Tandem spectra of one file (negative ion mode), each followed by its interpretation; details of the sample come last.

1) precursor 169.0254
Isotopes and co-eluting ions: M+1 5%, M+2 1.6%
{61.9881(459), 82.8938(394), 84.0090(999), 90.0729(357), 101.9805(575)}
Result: The ion is C6H5N2O4-. Confidence 0.92. Observed at 17.6 min. Collision energy 30.
Peaks: 84.0090: C3H2NO2- (C3H3NO2 lost)

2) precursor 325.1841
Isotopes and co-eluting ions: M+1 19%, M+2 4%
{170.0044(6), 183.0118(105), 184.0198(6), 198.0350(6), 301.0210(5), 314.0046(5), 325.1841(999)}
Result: Ion C18H29O3S-, likely [M-H]- of C18H30O3S; structure open. Class: Benzene and substituted derivatives. Confidence 0.98. Observed at 15.0 min. Collision energy 30.
Possible structures for C18H30O3S [M-H]- (probability): 0.14 4-dodecan-3-ylbenzenesulfonic acid, CCCCCCCCCC(CC)c1ccc(S(=O)(=O)O)cc1; 0.12 4-dodecan-6-ylbenzenesulfonic acid, CCCCCCC(CCCCC)c1ccc(S(=O)(=O)O)cc1; 0.06 4-dodecan-2-ylbenzenesulfonic acid, CCCCCCCCCCC(C)c1ccc(S(=O)(=O)O)cc1; 0.05 Dodecylbenzenesulfonic acid, CCCCCCCCCCCCc1ccc(S(=O)(=O)O)cc1; 0.63 other
Peaks: 183.0118: C8H7O3S-; 325.1841: C18H29O3S- (precursor)

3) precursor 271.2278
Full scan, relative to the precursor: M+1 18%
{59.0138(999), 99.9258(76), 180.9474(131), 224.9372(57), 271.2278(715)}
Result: The ion is C16H31O3-. Class: Fatty Acyls. Confidence 0.99. Observed at 14.1 min. Collision energy 30.
Peaks: 59.0138: C2H3O2-; 271.2278: C16H31O3- (precursor)

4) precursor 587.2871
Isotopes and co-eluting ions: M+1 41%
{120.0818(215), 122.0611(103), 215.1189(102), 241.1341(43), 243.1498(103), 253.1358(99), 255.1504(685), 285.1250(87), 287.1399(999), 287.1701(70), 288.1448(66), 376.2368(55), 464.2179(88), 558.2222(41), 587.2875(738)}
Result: Ion C33H39N4O6-, likely [M-H]- of C33H40N4O6; structure open. Class: Tetrapyrroles and derivatives. Confidence 0.96. Observed at 14.3 min. Collision energy 30.
Possible structures for C33H40N4O6 [M-H]- (probability): 0.30 C=CC1=C(C)C(Cc2[nH]c(Cc3[nH]c(CC4NC(=O)C(C)=C4C=C)c(C)c3CCC(=O)O)c(CCC(=O)O)c2C)NC1=O; 0.04 C=CC1=C(C)C(=O)NC1Cc1[nH]c(Cc2[nH]c3c(c2C)C(=O)CC3=C2NC(C(=O)O)C(C)C2CCC(=O)O)c(CC)c1C; 0.66 other
Peaks: 120.0818: C8H10N-; 122.0611: C7H8NO-; 215.1189: C13H15N2O-; 241.1341: C15H17N2O-; 243.1498: C15H19N2O-; 255.1504: C16H19N2O-; 285.1250: C16H17N2O3-; 287.1399: C16H19N2O3-; 464.2179: C26H30N3O5-; 587.2875: C33H39N4O6- (precursor)

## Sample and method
Mass spectrometer: Thermo Scientific Q Exactive Plus
Repository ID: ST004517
